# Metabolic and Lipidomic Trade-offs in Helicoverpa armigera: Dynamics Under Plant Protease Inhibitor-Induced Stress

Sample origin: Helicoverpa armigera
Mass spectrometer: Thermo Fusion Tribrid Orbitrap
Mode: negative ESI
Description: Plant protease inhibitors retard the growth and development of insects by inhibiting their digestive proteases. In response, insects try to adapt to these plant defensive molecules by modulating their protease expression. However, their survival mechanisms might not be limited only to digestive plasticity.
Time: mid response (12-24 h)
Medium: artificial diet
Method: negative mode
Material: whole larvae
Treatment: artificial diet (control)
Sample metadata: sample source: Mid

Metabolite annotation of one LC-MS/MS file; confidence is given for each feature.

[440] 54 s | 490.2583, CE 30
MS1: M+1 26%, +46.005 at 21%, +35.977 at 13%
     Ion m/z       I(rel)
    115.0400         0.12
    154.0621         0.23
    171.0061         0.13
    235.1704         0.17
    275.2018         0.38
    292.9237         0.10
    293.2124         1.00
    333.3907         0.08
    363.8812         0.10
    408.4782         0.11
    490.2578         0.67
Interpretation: Ion formula C23H41NO8P-; adduct and structure open. Class: Glycerophospholipids.
Peak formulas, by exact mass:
  115.0400 C5H7O3-
  171.0061 C3H8O6P-
  235.1704 C15H23O2-
  275.2018 C18H27O2-
  293.2124 C18H29O3- (C5H12NO5P lost)
  490.2578 C23H41NO8P- precursor

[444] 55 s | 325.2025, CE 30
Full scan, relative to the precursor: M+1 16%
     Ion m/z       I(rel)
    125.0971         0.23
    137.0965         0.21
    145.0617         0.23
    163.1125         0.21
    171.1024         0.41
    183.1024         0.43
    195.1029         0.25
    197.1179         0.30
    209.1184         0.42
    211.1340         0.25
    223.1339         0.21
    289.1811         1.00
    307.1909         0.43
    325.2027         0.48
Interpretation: Ion formula C18H29O5-; adduct and structure open.
Peak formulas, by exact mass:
  125.0971 C8H13O-
  137.0965 C9H13O- (C9H16O4 lost)
  163.1125 C11H15O- (C7H14O4 lost)
  171.1024 C9H15O3- (C9H14O2 lost)
  183.1024 C10H15O3- (C8H14O2 lost)
  195.1029 C11H15O3- (C7H14O2 lost)
  197.1179 C11H17O3- (C7H12O2 lost)
  209.1184 C12H17O3- (C6H12O2 lost)
  211.1340 C12H19O3- (C6H10O2 lost)
  223.1339 C13H19O3- (C5H10O2 lost)
  289.1811 C18H25O3- (2 H2O lost)
  307.1909 C18H27O4- (H2O lost)
  325.2027 C18H29O5- precursor

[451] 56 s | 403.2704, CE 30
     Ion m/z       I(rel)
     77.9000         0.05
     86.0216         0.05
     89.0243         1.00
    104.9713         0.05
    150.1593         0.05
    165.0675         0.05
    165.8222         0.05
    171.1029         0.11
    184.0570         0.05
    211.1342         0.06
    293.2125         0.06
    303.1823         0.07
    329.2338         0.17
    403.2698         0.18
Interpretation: Ion formula C21H39O7-; adduct and structure open. Class: Fatty Acyls.
Peak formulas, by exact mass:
  89.0243 C3H5O3-
  171.1029 C9H15O3-
  211.1342 C12H19O3- (C9H20O4 lost)
  293.2125 C18H29O3- (C3H10O4 lost)
  303.1823 C15H27O6- (C6H12O lost)
  329.2338 C18H33O5- (C3H6O2 lost)
  403.2698 C21H39O7- precursor

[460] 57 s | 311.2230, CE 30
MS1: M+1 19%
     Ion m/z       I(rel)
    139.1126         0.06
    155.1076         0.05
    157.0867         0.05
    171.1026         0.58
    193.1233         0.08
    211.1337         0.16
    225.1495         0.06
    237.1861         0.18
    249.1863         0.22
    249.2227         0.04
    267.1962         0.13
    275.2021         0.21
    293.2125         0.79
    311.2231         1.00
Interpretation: Ion formula C18H31O4-; adduct and structure open.
Peak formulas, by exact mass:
  139.1126 C9H15O- (C9H16O3 lost)
  155.1076 C9H15O2- (C9H16O2 lost)
  157.0867 C8H13O3- (C10H18O lost)
  171.1026 C9H15O3- (C9H16O lost)
  193.1233 C12H17O2- (C6H14O2 lost)
  211.1337 C12H19O3- (C6H12O lost)
  225.1495 C13H21O3- (C5H10O lost)
  237.1861 C15H25O2- (C3H6O2 lost)
  249.1863 C16H25O2- (C2H6O2 lost)
  249.2227 C17H29O- (CH2O3 lost)
  267.1962 C16H27O3- (C2H4O lost)
  275.2021 C18H27O2- (2 H2O lost)
  293.2125 C18H29O3- (H2O lost)
  311.2231 C18H31O4- precursor

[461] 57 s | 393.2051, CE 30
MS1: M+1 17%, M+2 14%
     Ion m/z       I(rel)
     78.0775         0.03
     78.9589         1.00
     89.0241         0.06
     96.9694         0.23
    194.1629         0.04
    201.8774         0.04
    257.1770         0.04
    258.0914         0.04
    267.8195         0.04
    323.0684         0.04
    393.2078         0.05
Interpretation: C18H34O7P-; most likely C18H35O7P as [M-H]-. No structure assigned.
Peak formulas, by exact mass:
  78.9589 O3P-
  89.0241 C3H5O3-
  96.9694 H2O4P-
  393.2078 C18H34O7P- precursor

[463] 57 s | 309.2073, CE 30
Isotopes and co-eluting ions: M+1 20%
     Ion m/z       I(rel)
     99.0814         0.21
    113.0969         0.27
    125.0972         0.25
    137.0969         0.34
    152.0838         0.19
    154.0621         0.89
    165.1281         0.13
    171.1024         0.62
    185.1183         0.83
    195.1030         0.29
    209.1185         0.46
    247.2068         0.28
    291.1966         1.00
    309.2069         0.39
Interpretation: Ion formula C18H29O4-; adduct and structure open.
Peak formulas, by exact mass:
  99.0814 C6H11O-
  113.0969 C7H13O- (C11H16O3 lost)
  125.0972 C8H13O- (C10H16O3 lost)
  137.0969 C9H13O- (C9H16O3 lost)
  152.0838 C9H12O2-•
  165.1281 C11H17O- (C7H12O3 lost)
  171.1024 C9H15O3- (C9H14O lost)
  185.1183 C10H17O3- (C8H12O lost)
  195.1030 C11H15O3- (C7H14O lost)
  209.1185 C12H17O3- (C6H12O lost)
  247.2068 C17H27O- (CH2O3 lost)
  291.1966 C18H27O3- (H2O lost)
  309.2069 C18H29O4- precursor

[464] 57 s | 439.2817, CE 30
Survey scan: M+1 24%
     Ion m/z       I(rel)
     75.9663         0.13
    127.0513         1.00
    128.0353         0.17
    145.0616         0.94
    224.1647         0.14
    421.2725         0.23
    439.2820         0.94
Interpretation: C23H39N2O6-; most likely C23H40N2O6 as [M-H]-. No structure assigned. Class: Carboxylic acids and derivatives.
Peak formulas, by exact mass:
  127.0513 C5H7N2O2-
  128.0353 C5H6NO3-
  145.0616 C5H9N2O3-
  224.1647 C13H22NO2-
  421.2725 C23H37N2O5- (H2O lost)
  439.2820 C23H39N2O6- precursor

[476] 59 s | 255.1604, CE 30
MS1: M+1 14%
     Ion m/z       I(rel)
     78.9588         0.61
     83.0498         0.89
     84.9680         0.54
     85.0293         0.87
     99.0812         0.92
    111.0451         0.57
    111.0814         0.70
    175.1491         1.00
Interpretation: C14H23O4-; most likely C14H24O4 as [M-H]-. No structure assigned.
Peak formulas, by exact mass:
  83.0498 C5H7O- (C9H16O3 lost)
  85.0293 C4H5O2- (C10H18O2 lost)
  99.0812 C6H11O- (C8H12O3 lost)
  111.0451 C6H7O2- (C8H16O2 lost)
  111.0814 C7H11O- (C7H12O3 lost)
  175.1491 C13H19- (CH4O4 lost)
Chance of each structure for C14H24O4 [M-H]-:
  CCCCCC1CC(O)C=CC(O)CCC(=O)O1 (in silico): 0.09
  CCCCCC(O)C=CC1CCC(O)C1C(=O)O: 0.06
  2-(2,4-dihydroxynonyl)-2,3-dihydropyran-6-one, CCCCCC(O)CC(O)CC1CC=CC(=O)O1: 0.06
  not listed: 0.79

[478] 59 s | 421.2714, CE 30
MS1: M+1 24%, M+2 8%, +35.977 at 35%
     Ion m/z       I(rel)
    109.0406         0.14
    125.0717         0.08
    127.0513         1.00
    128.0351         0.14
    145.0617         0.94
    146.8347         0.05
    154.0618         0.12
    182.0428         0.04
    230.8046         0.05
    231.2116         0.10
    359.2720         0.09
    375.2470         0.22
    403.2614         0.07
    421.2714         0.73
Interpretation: Ion formula C23H37N2O5-; adduct and structure open. Class: Carboxylic acids and derivatives.
Peak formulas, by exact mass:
  109.0406 C5H5N2O-
  125.0717 C6H9N2O-
  127.0513 C5H7N2O2-
  128.0351 C5H6NO3-
  145.0617 C5H9N2O3-
  231.2116 C17H27- (C6H10N2O5 lost)
  359.2720 C22H35N2O2- (CH2O3 lost)
  403.2614 C23H35N2O4- (H2O lost)
  421.2714 C23H37N2O5- precursor

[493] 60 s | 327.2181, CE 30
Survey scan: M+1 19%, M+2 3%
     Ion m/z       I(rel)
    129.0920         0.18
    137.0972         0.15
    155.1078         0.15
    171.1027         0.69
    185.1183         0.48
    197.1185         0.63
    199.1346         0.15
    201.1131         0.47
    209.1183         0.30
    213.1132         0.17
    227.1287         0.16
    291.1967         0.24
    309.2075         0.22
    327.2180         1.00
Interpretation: Ion formula C18H31O5-; adduct and structure open.
Peak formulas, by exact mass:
  129.0920 C7H13O2- (C11H18O3 lost)
  137.0972 C9H13O- (C9H18O4 lost)
  155.1078 C9H15O2- (C9H16O3 lost)
  171.1027 C9H15O3- (C9H16O2 lost)
  185.1183 C10H17O3- (C8H14O2 lost)
  197.1185 C11H17O3- (C7H14O2 lost)
  199.1346 C11H19O3- (C7H12O2 lost)
  201.1131 C10H17O4- (C8H14O lost)
  209.1183 C12H17O3- (C6H14O2 lost)
  213.1132 C11H17O4- (C7H14O lost)
  227.1287 C12H19O4- (C6H12O lost)
  291.1967 C18H27O3- (2 H2O lost)
  309.2075 C18H29O4- (H2O lost)
  327.2180 C18H31O5- precursor

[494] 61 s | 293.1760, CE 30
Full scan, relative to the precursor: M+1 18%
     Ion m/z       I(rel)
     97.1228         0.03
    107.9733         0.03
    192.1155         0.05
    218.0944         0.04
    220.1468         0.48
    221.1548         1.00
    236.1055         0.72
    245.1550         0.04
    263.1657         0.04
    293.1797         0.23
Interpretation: Formula only (level 4): ion C17H25O4-; adduct uncertain.
Peak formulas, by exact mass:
  220.1468 C14H20O2-•
  221.1548 C14H21O2- (C3H4O2 lost)
  236.1055 C13H16O4-•
  245.1550 C16H21O2- (CH4O2 lost)
  263.1657 C16H23O3- (CH2O lost)

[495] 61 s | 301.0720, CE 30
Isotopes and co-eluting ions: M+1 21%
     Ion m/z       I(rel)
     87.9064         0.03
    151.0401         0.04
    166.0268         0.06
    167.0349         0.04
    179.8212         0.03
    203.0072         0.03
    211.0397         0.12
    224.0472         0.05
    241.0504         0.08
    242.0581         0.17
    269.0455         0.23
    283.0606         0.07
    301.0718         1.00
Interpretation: Ion formula C16H13O6-; adduct and structure open.
Peak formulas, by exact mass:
  151.0401 C8H7O3- (C8H6O3 lost)
  166.0268 C8H6O4-•
  167.0349 C8H7O4- (C8H6O2 lost)
  211.0397 C13H7O3- (C3H6O3 lost)
  224.0472 C14H8O3-•
  241.0504 C14H9O4- (C2H4O2 lost)
  242.0581 C14H10O4-•
  269.0455 C15H9O5- (CH4O lost)
  283.0606 C16H11O5- (H2O lost)
  301.0718 C16H13O6- precursor

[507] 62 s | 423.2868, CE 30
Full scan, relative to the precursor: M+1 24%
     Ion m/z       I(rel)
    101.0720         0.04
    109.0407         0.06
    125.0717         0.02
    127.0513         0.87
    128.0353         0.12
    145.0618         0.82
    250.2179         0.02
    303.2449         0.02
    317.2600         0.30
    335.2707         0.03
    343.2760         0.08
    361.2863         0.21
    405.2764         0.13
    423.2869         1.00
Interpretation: Ion formula C23H39N2O5-; adduct and structure open. Class: Carboxylic acids and derivatives.
Peak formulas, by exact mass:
  101.0720 C4H9N2O-
  109.0407 C5H5N2O-
  127.0513 C5H7N2O2-
  128.0353 C5H6NO3-
  145.0618 C5H9N2O3-
  317.2600 C20H33N2O- (C3H6O4 lost)
  343.2760 C22H35N2O- (CH4O4 lost)
  361.2863 C22H37N2O2- (CH2O3 lost)
  405.2764 C23H37N2O4- (H2O lost)
  423.2869 C23H39N2O5- precursor

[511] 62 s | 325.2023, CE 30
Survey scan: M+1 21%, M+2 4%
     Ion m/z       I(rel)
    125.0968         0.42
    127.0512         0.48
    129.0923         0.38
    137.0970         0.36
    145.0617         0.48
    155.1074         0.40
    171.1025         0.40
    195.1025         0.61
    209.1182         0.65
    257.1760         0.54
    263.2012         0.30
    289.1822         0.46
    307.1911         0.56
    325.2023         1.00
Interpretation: Best ion formula, uncertain: C18H29O5-.
Peak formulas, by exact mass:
  125.0968 C8H13O-
  129.0923 C7H13O2- (C11H16O3 lost)
  137.0970 C9H13O- (C9H16O4 lost)
  155.1074 C9H15O2- (C9H14O3 lost)
  171.1025 C9H15O3- (C9H14O2 lost)
  195.1025 C11H15O3- (C7H14O2 lost)
  209.1182 C12H17O3- (C6H12O2 lost)
  257.1760 C14H25O4- (C4H4O lost)
  263.2012 C17H27O2- (CH2O3 lost)
  289.1822 C18H25O3- (2 H2O lost)
  307.1911 C18H27O4- (H2O lost)
  325.2023 C18H29O5- precursor

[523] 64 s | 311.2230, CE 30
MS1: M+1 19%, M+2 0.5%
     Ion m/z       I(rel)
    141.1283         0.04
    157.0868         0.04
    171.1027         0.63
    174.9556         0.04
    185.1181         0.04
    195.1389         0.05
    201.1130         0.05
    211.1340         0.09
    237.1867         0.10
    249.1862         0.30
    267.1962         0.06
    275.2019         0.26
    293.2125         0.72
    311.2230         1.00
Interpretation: Ion formula C18H31O4-; adduct and structure open.
Peak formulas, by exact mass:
  141.1283 C9H17O- (C9H14O3 lost)
  157.0868 C8H13O3- (C10H18O lost)
  171.1027 C9H15O3- (C9H16O lost)
  185.1181 C10H17O3- (C8H14O lost)
  195.1389 C12H19O2- (C6H12O2 lost)
  201.1130 C10H17O4- (C8H14 lost)
  211.1340 C12H19O3- (C6H12O lost)
  237.1867 C15H25O2- (C3H6O2 lost)
  249.1862 C16H25O2- (C2H6O2 lost)
  267.1962 C16H27O3- (C2H4O lost)
  275.2019 C18H27O2- (2 H2O lost)
  293.2125 C18H29O3- (H2O lost)
  311.2230 C18H31O4- precursor

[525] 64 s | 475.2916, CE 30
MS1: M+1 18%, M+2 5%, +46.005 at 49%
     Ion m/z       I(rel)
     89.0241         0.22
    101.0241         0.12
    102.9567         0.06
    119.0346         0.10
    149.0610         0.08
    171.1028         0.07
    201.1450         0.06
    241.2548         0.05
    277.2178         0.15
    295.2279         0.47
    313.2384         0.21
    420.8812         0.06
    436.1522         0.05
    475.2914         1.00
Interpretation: C24H43O9-; most likely C24H44O9 as [M-H]-. No structure assigned. Class: Fatty Acyls.
Peak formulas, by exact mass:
  89.0241 C3H5O3-
  101.0241 C4H5O3-
  119.0346 C4H7O4-
  149.0610 C9H9O2-
  171.1028 C9H15O3-
  241.2548 C16H33O-
  277.2178 C18H29O2- (C6H14O7 lost)
  295.2279 C18H31O3- (C6H12O6 lost)
  313.2384 C18H33O4- (C6H10O5 lost)
  475.2914 C24H43O9- precursor
Chance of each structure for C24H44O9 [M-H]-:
  CCCCCC=CCC(OC1OC(CO)C(O)C(O)C1O)C(O)CCCCCCCC(=O)O (in silico): 0.07
  CCCCCC=CCC(O)C(CCCCCCCC(=O)O)OC1OC(CO)C(O)C(O)C1O (in silico): 0.03
  not listed: 0.90

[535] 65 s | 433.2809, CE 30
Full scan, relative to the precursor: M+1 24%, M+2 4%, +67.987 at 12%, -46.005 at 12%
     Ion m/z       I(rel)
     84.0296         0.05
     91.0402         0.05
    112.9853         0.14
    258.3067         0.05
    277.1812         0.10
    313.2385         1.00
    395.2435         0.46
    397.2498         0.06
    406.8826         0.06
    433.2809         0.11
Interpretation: Ion formula C22H41O8-; adduct and structure open. Class: Fatty Acyls.
Peak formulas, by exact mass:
  91.0402 C3H7O3-
  313.2385 C18H33O4- (C4H8O4 lost)
  433.2809 C22H41O8- precursor

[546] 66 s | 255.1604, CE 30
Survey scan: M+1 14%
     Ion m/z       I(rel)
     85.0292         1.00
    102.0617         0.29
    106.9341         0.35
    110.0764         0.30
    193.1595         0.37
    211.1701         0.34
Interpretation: Ion formula C14H23O4-; adduct and structure open.
Peak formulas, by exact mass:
  85.0292 C4H5O2- (C10H18O2 lost)
  193.1595 C13H21O- (CH2O3 lost)
  211.1701 C13H23O2- (CO2 lost)

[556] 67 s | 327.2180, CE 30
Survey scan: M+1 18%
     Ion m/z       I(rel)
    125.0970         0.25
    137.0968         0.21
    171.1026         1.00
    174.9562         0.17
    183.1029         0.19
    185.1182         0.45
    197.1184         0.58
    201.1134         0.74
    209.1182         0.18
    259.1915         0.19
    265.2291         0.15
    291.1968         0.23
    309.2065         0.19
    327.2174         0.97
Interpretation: C18H31O5-; most likely C18H32O5 as [M-H]-. No structure assigned.
Peak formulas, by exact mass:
  125.0970 C8H13O-
  137.0968 C9H13O- (C9H18O4 lost)
  171.1026 C9H15O3- (C9H16O2 lost)
  183.1029 C10H15O3- (C8H16O2 lost)
  185.1182 C10H17O3- (C8H14O2 lost)
  197.1184 C11H17O3- (C7H14O2 lost)
  201.1134 C10H17O4- (C8H14O lost)
  209.1182 C12H17O3- (C6H14O2 lost)
  259.1915 C14H27O4- (C4H4O lost)
  291.1968 C18H27O3- (2 H2O lost)
  309.2065 C18H29O4- (H2O lost)
  327.2174 C18H31O5- precursor

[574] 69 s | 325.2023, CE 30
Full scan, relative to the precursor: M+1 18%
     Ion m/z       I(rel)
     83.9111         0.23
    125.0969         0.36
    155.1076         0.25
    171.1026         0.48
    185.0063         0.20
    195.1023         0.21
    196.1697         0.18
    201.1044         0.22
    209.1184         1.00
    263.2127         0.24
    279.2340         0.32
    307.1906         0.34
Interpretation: Ion formula C18H29O5-; adduct and structure open.
Peak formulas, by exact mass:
  125.0969 C8H13O-
  155.1076 C9H15O2- (C9H14O3 lost)
  171.1026 C9H15O3- (C9H14O2 lost)
  195.1023 C11H15O3- (C7H14O2 lost)
  209.1184 C12H17O3- (C6H12O2 lost)
  307.1906 C18H27O4- (H2O lost)

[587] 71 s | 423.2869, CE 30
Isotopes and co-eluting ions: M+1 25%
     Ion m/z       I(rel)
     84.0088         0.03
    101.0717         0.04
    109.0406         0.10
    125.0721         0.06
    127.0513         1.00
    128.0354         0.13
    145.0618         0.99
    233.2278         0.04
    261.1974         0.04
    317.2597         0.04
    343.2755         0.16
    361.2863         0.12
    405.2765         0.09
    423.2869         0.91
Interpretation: Ion formula C23H39N2O5-; adduct and structure open. Class: Carboxylic acids and derivatives.
Peak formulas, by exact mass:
  109.0406 C5H5N2O-
  125.0721 C6H9N2O-
  127.0513 C5H7N2O2-
  128.0354 C5H6NO3-
  145.0618 C5H9N2O3-
  261.1974 C16H25N2O- (C7H14O4 lost)
  343.2755 C22H35N2O- (CH4O4 lost)
  361.2863 C22H37N2O2- (CH2O3 lost)
  405.2765 C23H37N2O4- (H2O lost)
  423.2869 C23H39N2O5- precursor

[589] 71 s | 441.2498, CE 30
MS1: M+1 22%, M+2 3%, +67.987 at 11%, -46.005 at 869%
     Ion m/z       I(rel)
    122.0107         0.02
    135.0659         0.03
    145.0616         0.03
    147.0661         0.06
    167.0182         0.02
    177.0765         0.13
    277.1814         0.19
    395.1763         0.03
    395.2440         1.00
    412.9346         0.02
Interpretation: Ion formula C23H37O8-; adduct and structure open. Class: Fatty Acyls.
Peak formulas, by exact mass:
  147.0661 C6H11O4-
  177.0765 C7H13O5-
  277.1814 C17H25O3- (C6H12O5 lost)
  395.2440 C22H35O6- (CH2O2 lost)

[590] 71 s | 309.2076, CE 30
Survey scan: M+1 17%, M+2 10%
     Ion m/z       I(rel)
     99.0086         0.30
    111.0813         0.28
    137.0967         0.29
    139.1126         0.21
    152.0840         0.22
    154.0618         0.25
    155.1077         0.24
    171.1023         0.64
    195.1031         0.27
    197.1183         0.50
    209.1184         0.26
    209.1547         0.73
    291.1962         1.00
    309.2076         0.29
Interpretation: Ion formula C18H29O4-; adduct and structure open.
Peak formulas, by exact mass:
  99.0086 C4H3O3-
  111.0813 C7H11O- (C11H18O3 lost)
  137.0967 C9H13O- (C9H16O3 lost)
  139.1126 C9H15O- (C9H14O3 lost)
  152.0840 C9H12O2-•
  155.1077 C9H15O2- (C9H14O2 lost)
  171.1023 C9H15O3- (C9H14O lost)
  195.1031 C11H15O3- (C7H14O lost)
  197.1183 C11H17O3- (C7H12O lost)
  209.1184 C12H17O3- (C6H12O lost)
  209.1547 C13H21O2- (C5H8O2 lost)
  291.1962 C18H27O3- (H2O lost)
  309.2076 C18H29O4- precursor

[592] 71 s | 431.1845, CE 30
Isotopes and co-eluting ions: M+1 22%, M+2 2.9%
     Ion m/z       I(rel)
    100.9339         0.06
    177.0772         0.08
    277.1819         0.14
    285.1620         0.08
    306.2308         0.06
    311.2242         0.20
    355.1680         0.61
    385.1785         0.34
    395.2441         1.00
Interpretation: Not annotated.

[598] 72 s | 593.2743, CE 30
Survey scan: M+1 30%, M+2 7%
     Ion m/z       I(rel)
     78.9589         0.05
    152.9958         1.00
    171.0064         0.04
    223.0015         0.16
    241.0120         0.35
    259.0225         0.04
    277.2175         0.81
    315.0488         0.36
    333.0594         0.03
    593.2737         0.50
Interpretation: [M-H]- of LPI 18:3, C27H47O12P (rule-based lipid annotation).
Peak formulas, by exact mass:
  78.9589 O3P-
  152.9958 C3H6O5P-
  171.0064 C3H8O6P-
  223.0015 C6H8O7P-
  241.0120 C6H10O8P-
  277.2175 C18H29O2-
  315.0488 C9H16O10P-
  593.2737 C27H46O12P- precursor

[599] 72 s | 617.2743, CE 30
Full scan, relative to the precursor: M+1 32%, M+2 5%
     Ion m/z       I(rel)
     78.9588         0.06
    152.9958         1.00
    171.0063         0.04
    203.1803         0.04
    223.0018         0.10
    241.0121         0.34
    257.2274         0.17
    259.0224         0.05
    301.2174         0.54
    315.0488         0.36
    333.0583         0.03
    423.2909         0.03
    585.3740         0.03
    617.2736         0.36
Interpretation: Fragments are those of a lysophosphatidylinositol. Mass fits LPI 20:5, C29H47O12P, as [M-H]-.
Peak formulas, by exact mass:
  78.9588 O3P-
  152.9958 C3H6O5P-
  203.1803 C15H23-
  223.0018 C6H8O7P-
  241.0121 C6H10O8P-
  257.2274 C19H29-
  259.0224 C6H12O9P-
  301.2174 C20H29O2-
  315.0488 C9H16O10P-
  617.2736 C29H46O12P- precursor

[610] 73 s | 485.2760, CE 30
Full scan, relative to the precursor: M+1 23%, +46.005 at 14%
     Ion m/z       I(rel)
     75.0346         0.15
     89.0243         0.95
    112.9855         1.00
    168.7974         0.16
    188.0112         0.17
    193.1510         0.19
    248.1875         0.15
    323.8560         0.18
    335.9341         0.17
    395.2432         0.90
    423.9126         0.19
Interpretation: Not annotated.

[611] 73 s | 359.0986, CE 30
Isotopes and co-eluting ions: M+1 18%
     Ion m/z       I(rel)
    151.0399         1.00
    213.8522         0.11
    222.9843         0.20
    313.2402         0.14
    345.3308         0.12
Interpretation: C15H19O10-; most likely C14H18O8 as [M+HCOO]-. No structure assigned.
Peak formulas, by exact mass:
  151.0399 C8H7O3-
Chance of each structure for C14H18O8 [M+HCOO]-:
  COC(=O)c1ccc(OC2OC(CO)C(O)C(O)C2O)cc1: 0.13
  not listed: 0.87

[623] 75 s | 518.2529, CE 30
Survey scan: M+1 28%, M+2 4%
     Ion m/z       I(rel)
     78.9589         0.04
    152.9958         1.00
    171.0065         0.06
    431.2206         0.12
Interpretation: [M-H]- of LPS 18:3, C24H42NO9P.
Peak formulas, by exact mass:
  152.9958 C3H6O5P-
  171.0065 C3H8O6P-
  431.2206 C21H36O7P- (C3H5NO2 lost)

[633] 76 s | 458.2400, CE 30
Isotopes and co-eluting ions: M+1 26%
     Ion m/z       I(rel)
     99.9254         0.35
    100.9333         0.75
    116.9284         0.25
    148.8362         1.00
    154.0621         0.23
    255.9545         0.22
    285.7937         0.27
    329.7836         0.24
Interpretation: No confident match or formula.

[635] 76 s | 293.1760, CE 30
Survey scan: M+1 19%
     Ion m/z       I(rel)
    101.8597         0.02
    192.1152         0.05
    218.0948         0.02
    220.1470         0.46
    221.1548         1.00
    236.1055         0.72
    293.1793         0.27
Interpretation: The ion is best explained as C17H25O4-.
Peak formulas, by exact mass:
  220.1470 C14H20O2-•
  221.1548 C14H21O2- (C3H4O2 lost)
  236.1055 C13H16O4-•
  293.1793 C17H25O4- precursor

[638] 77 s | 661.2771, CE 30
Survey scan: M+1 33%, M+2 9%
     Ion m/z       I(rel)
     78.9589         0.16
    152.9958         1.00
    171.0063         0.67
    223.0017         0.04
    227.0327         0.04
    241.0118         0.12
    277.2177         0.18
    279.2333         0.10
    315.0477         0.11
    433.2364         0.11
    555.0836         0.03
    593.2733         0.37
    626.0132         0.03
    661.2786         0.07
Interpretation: Not annotated.

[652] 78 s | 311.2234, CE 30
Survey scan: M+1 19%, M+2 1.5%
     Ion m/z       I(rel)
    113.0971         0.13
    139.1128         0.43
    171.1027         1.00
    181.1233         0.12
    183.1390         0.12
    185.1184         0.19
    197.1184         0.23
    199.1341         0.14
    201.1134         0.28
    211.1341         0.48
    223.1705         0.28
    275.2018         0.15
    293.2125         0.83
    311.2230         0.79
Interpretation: Ion formula C18H31O4-; adduct and structure open. May be an in-source fragment.
Peak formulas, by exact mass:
  113.0971 C7H13O- (C11H18O3 lost)
  139.1128 C9H15O- (C9H16O3 lost)
  171.1027 C9H15O3- (C9H16O lost)
  181.1233 C11H17O2- (C7H14O2 lost)
  183.1390 C11H19O2- (C7H12O2 lost)
  185.1184 C10H17O3- (C8H14O lost)
  197.1184 C11H17O3- (C7H14O lost)
  199.1341 C11H19O3- (C7H12O lost)
  201.1134 C10H17O4- (C8H14 lost)
  211.1341 C12H19O3- (C6H12O lost)
  223.1705 C14H23O2- (C4H8O2 lost)
  275.2018 C18H27O2- (2 H2O lost)
  293.2125 C18H29O3- (H2O lost)
  311.2230 C18H31O4- precursor
